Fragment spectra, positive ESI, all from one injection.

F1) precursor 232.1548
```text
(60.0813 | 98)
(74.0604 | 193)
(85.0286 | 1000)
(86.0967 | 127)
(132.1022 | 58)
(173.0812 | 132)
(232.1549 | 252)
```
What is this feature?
CAR 4:0, C11H21NO4, [M+H]+; acylcarnitine by its class-specific fragments. Observed at 0.6 min.
Annotated peaks: m/z 232.1549 C11H22NO4+ (precursor); m/z 173.0812 C8H13O4+; m/z 132.1022 C6H14NO2+; m/z 86.0967 C5H12N+; m/z 85.0286 C4H5O2+; m/z 74.0604 C3H8NO+; m/z 60.0813 C3H10N+

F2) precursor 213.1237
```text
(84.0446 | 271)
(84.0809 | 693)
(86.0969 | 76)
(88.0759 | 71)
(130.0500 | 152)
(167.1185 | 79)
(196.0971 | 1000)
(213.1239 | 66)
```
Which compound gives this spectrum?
Ion C10H17N2O3+, likely [M+H]+ of C10H16N2O3; structure open. (p = 0.93). Observed at 0.6 min.
Annotated peaks: m/z 213.1239 C10H17N2O3+ (precursor); m/z 196.0971 C10H14NO3+; m/z 167.1185 C9H15N2O+; m/z 130.0500 C5H8NO3+; m/z 88.0759 C4H10NO+; m/z 86.0969 C5H12N+; m/z 84.0809 C5H10N+; m/z 84.0446 C4H6NO+
Candidates for C10H16N2O3 [M+H]+, with the chance of each: C#CCCCNC(=O)CCC(N)C(=O)O (in silico), p=0.18; C#CC(CC)NC(=O)CCC(N)C(=O)O (in silico), p=0.03; other, p=0.79

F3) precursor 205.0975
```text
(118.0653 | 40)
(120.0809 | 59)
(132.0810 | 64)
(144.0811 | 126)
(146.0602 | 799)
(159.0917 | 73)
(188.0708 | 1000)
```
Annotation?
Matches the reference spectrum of Tryptophan. Formula C11H12N2O2, ion [M+H]+, structure NC(Cc1c[nH]c2ccccc12)C(=O)O. Could also be O=C(O)CNCc1c[nH]c2ccccc12. (Organoheterocyclic compounds / Indoles and derivatives). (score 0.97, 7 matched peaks). Observed at 0.8 min.
Annotated peaks: m/z 188.0708 C11H10NO2+; m/z 159.0917 C10H11N2+; m/z 146.0602 C9H8NO+; m/z 144.0811 C10H10N+; m/z 132.0810 C9H10N+; m/z 118.0653 C8H8N+

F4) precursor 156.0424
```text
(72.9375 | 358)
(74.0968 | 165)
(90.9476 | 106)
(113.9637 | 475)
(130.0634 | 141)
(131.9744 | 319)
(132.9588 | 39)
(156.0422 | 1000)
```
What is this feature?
No annotation. Observed at 1.6 min.

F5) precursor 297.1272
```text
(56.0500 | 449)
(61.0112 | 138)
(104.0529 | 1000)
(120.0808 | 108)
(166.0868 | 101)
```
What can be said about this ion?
Neutral formula C14H20N2O3S ([M+H]+); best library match H-Met-Phe-OH, SMILES CSCCC(N)C(=O)NC(Cc1ccccc1)C(=O)O. Observed at 2.4 min.
Annotated peaks: m/z 166.0868 C9H12NO2+ (piece *NC(Cc1ccccc1)C(=O)O); m/z 120.0808 C8H10N+ phenylalanine immonium; m/z 104.0529 C4H10NS+ (piece *C(N)CCSC); m/z 61.0112 C2H5S+; m/z 56.0500 C3H6N+

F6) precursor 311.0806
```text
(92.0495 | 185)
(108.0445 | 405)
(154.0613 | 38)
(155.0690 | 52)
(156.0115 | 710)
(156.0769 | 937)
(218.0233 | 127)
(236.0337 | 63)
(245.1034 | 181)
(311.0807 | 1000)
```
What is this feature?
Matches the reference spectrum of Sulfadimethoxine. Formula C12H14N4O4S, ion [M+H]+, structure COc1cc(NS(=O)(=O)c2ccc(N)cc2)nc(OC)n1. Could also be Sulfadoxine (COc1ncnc(NS(=O)(=O)c2ccc(N)cc2)c1OC). Class: Benzene and substituted derivatives. Observed at 3.6 min.
Annotated peaks: m/z 311.0807 C12H15N4O4S+ (precursor); m/z 245.1034 C12H13N4O2+; m/z 218.0233 C6H8N3O4S+; m/z 156.0769 C6H10N3O2+; m/z 156.0115 C6H6NO2S+; m/z 154.0613 C6H8N3O2+; m/z 108.0445 C6H6NO+; m/z 92.0495 C6H6N+

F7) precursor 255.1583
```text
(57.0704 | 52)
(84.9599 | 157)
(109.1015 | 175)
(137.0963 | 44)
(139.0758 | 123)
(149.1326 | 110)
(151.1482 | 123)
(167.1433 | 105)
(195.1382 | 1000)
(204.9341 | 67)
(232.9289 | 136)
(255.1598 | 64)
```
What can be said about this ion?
Ion C14H23O4+, likely [M+H]+ of C14H22O4; structure open. (p = 0.90). Observed at 4.8 min.
Annotated peaks: m/z 255.1598 C14H23O4+ (precursor); m/z 195.1382 C12H19O2+; m/z 167.1433 C11H19O+; m/z 151.1482 C11H19+; m/z 149.1326 C11H17+; m/z 139.0758 C8H11O2+; m/z 137.0963 C9H13O+; m/z 109.1015 C8H13+; m/z 57.0704 C4H9+

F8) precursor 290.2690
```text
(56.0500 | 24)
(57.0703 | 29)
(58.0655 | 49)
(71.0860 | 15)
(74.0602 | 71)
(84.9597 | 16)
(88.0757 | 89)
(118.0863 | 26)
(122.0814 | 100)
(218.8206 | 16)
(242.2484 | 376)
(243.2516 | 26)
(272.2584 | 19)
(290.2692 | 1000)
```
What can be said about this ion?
Ion C16H36NO3+, likely [M+H]+ of C16H35NO3; structure open. Likely class: Organonitrogen compounds. (p = 0.89). Observed at 5.0 min.
Annotated peaks: m/z 290.2692 C16H36NO3+ (precursor); m/z 272.2584 C16H34NO2+; m/z 242.2484 C15H32NO+; m/z 122.0814 C4H12NO3+; m/z 118.0863 C5H12NO2+; m/z 88.0757 C4H10NO+; m/z 74.0602 C3H8NO+; m/z 71.0860 C5H11+; m/z 58.0655 C3H8N+; m/z 57.0703 C4H9+; m/z 56.0500 C3H6N+
Candidates for C16H35NO3 [M+H]+, with the chance of each: N,N-bis(2-hydroxyethyl)dodecan-1-amine oxide, CCCCCCCCCCCC[N+]([O-])(CCO)CCO, p=0.49; other, p=0.51

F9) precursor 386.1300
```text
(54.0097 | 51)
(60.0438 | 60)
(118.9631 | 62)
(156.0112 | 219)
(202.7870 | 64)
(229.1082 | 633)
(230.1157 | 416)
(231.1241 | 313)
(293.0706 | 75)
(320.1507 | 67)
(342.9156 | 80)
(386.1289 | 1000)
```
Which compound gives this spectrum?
Ion C18H20N5O3S+, likely [M+H]+ of C18H19N5O3S; structure open. Likely class: Benzene and substituted derivatives. (p = 0.97). Observed at 5.1 min.
Annotated peaks: m/z 386.1289 C18H20N5O3S+ (precursor); m/z 320.1507 C18H18N5O+; m/z 293.0706 C12H13N4O3S+; m/z 231.1241 C12H15N4O+; m/z 230.1157 C12H14N4O+•; m/z 229.1082 C12H13N4O+; m/z 156.0112 C6H6NO2S+; m/z 60.0438 C2H6NO+
Candidates for C18H19N5O3S [M+H]+, with the chance of each: Nc1ccc(S(=O)(=O)Nc2nc3ccccc3nc2N2CCOCC2)cc1, p=0.11; other, p=0.89

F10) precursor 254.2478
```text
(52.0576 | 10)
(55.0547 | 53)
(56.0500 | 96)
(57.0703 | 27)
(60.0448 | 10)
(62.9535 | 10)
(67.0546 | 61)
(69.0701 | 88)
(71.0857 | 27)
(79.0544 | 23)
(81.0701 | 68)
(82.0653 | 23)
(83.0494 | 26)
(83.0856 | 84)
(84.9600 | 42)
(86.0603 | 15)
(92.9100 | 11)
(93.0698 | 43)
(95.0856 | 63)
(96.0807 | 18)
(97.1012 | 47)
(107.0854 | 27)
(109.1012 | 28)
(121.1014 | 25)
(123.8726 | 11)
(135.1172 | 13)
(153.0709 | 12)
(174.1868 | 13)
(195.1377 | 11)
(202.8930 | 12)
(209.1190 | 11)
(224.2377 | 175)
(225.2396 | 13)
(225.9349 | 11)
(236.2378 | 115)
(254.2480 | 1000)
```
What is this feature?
The ion is C16H32NO+. (p = 1.00). Observed at 5.2 min.
Annotated peaks: m/z 254.2480 C16H32NO+ (precursor); m/z 236.2378 C16H30N+; m/z 224.2377 C15H30N+; m/z 135.1172 C10H15+; m/z 121.1014 C9H13+; m/z 109.1012 C8H13+; m/z 107.0854 C8H11+; m/z 97.1012 C7H13+; m/z 96.0807 C6H10N+; m/z 95.0856 C7H11+; m/z 93.0698 C7H9+; m/z 86.0603 C4H8NO+; m/z 83.0856 C6H11+; m/z 83.0494 C5H7O+; m/z 82.0653 C5H8N+; m/z 81.0701 C6H9+; m/z 79.0544 C6H7+; m/z 71.0857 C5H11+; m/z 69.0701 C5H9+; m/z 67.0546 C5H7+; m/z 60.0448 C2H6NO+; m/z 57.0703 C4H9+; m/z 56.0500 C3H6N+; m/z 55.0547 C4H7+

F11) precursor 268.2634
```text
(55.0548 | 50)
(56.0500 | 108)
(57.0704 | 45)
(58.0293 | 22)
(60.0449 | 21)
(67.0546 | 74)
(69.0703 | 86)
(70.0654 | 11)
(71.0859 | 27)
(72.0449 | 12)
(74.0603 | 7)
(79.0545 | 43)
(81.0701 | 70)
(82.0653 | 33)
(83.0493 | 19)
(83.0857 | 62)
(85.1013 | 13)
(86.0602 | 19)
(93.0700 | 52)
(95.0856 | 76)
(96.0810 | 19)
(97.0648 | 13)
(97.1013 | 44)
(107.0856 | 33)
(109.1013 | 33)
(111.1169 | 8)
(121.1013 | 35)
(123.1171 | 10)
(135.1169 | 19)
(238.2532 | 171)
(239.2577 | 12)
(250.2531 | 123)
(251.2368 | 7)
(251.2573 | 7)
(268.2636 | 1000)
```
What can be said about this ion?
The ion is C17H34NO+. (p = 1.00). Observed at 5.5 min.
Annotated peaks: m/z 268.2636 C17H34NO+ (precursor); m/z 251.2368 C17H31O+; m/z 250.2531 C17H32N+; m/z 238.2532 C16H32N+; m/z 135.1169 C10H15+; m/z 123.1171 C9H15+; m/z 121.1013 C9H13+; m/z 111.1169 C8H15+; m/z 109.1013 C8H13+; m/z 107.0856 C8H11+; m/z 97.1013 C7H13+; m/z 97.0648 C6H9O+; m/z 96.0810 C6H10N+; m/z 95.0856 C7H11+; m/z 93.0700 C7H9+; m/z 86.0602 C4H8NO+; m/z 85.1013 C6H13+; m/z 83.0857 C6H11+; m/z 83.0493 C5H7O+; m/z 82.0653 C5H8N+; m/z 81.0701 C6H9+; m/z 79.0545 C6H7+; m/z 74.0603 C3H8NO+; m/z 72.0449 C3H6NO+; m/z 71.0859 C5H11+; m/z 70.0654 C4H8N+; m/z 69.0703 C5H9+; m/z 67.0546 C5H7+; m/z 60.0449 C2H6NO+; m/z 58.0293 C2H4NO+; m/z 57.0704 C4H9+; m/z 56.0500 C3H6N+; m/z 55.0548 C4H7+

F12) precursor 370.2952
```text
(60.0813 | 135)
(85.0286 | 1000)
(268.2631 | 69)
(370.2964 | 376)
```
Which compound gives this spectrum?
CAR 14:1, C21H39NO4, [M+H]+; acylcarnitine by its class-specific fragments. Observed at 5.5 min.
Annotated peaks: m/z 370.2964 C21H40NO4+ (precursor); m/z 268.2631 C17H34NO+; m/z 85.0286 C4H5O2+; m/z 60.0813 C3H10N+

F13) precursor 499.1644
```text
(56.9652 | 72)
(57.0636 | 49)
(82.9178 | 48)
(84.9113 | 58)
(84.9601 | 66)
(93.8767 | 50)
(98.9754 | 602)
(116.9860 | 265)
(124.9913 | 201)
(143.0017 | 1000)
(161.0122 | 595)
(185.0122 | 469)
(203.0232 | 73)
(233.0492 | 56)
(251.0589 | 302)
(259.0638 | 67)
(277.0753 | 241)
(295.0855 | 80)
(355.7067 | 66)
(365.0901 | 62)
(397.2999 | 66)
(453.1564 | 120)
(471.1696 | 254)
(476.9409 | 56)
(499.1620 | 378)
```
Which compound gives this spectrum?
Not annotated. Observed at 5.5 min.

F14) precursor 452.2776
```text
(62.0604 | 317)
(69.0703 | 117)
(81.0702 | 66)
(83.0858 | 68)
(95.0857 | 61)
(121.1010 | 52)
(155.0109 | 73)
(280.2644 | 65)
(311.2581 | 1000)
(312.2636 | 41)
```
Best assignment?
lysophosphatidylethanolamine; LPE 16:1; C21H42NO7P; [M+H]+. Observed at 5.7 min.
Annotated peaks: m/z 311.2581 C19H35O3+; m/z 280.2644 C18H34NO+; m/z 155.0109 C3H8O5P+; m/z 121.1010 C9H13+; m/z 95.0857 C7H11+; m/z 83.0858 C6H11+; m/z 81.0702 C6H9+; m/z 69.0703 C5H9+; m/z 62.0604 C2H8NO+

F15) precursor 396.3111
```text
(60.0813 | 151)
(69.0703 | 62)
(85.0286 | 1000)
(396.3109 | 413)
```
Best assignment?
The ion is C23H42NO4+. Likely class: Fatty Acyls. (p = 1.00). Observed at 5.7 min.
Annotated peaks: m/z 396.3109 C23H42NO4+ (precursor); m/z 85.0286 C4H5O2+; m/z 69.0703 C5H9+; m/z 60.0813 C3H10N+

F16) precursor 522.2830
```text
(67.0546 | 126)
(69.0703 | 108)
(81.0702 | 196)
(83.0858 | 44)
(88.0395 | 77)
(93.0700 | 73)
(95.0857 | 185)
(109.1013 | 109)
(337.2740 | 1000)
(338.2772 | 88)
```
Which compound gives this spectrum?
The ion is C24H45NO9P+. Likely class: Glycerophospholipids. (p = 0.99). Observed at 5.8 min.
Annotated peaks: m/z 337.2740 C21H37O3+; m/z 109.1013 C8H13+; m/z 95.0857 C7H11+; m/z 93.0700 C7H9+; m/z 88.0395 C3H6NO2+; m/z 83.0858 C6H11+; m/z 81.0702 C6H9+; m/z 69.0703 C5H9+; m/z 67.0546 C5H7+

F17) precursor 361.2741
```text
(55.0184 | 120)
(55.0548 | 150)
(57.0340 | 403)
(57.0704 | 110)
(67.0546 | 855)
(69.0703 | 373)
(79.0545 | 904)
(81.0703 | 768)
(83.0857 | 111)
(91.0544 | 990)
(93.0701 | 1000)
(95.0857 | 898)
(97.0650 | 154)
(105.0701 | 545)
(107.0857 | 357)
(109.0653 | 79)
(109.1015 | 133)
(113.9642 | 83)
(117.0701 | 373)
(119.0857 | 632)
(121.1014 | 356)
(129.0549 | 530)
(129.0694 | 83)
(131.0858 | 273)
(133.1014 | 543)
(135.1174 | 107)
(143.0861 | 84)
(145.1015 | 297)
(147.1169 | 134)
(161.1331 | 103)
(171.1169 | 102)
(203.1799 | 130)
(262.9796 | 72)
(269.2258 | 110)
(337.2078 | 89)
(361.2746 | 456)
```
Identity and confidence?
The ion is C23H37O3+. (p = 1.00). Observed at 5.9 min.
Annotated peaks: m/z 361.2746 C23H37O3+ (precursor); m/z 269.2258 C20H29+; m/z 203.1799 C15H23+; m/z 171.1169 C13H15+; m/z 161.1331 C12H17+; m/z 147.1169 C11H15+; m/z 145.1015 C11H13+; m/z 143.0861 C11H11+; m/z 135.1174 C10H15+; m/z 133.1014 C10H13+; m/z 131.0858 C10H11+; m/z 129.0694 C10H9+; m/z 129.0549 C6H9O3+; m/z 121.1014 C9H13+; m/z 119.0857 C9H11+; m/z 117.0701 C9H9+; m/z 109.1015 C8H13+; m/z 109.0653 C7H9O+; m/z 107.0857 C8H11+; m/z 105.0701 C8H9+; m/z 97.0650 C6H9O+; m/z 95.0857 C7H11+; m/z 93.0701 C7H9+; m/z 91.0544 C7H7+; m/z 83.0857 C6H11+; m/z 81.0703 C6H9+; m/z 79.0545 C6H7+; m/z 69.0703 C5H9+; m/z 67.0546 C5H7+; m/z 57.0704 C4H9+; m/z 57.0340 C3H5O+; m/z 55.0548 C4H7+; m/z 55.0184 C3H3O+

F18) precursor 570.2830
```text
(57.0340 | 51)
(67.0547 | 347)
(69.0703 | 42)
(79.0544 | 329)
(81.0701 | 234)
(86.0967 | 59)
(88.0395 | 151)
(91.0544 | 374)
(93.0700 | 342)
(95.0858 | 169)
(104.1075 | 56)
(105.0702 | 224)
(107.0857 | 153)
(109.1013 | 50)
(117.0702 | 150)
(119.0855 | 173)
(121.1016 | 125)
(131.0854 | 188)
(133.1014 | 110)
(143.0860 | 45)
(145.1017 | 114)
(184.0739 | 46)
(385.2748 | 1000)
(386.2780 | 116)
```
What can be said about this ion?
C28H44NO9P, [M+H]+: LPS 22:6 or an isomer (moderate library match). The chain is known only by its carbons and double bonds. (lysophosphatidylserine). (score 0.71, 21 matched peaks). Observed at 5.9 min.
Annotated peaks: m/z 385.2748 C25H37O3+; m/z 145.1017 C11H13+; m/z 143.0860 C11H11+; m/z 133.1014 C10H13+; m/z 131.0854 C10H11+; m/z 121.1016 C9H13+; m/z 119.0855 C9H11+; m/z 117.0702 C9H9+; m/z 109.1013 C8H13+; m/z 107.0857 C8H11+; m/z 105.0702 C8H9+; m/z 95.0858 C7H11+; m/z 93.0700 C7H9+; m/z 91.0544 C7H7+

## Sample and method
Species: Mus musculus
MS platform: Q Exactive
Extract: methanol-water (1:1)
Method: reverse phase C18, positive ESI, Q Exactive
Title: ABX 3D Mouse Plates 1-16
Repository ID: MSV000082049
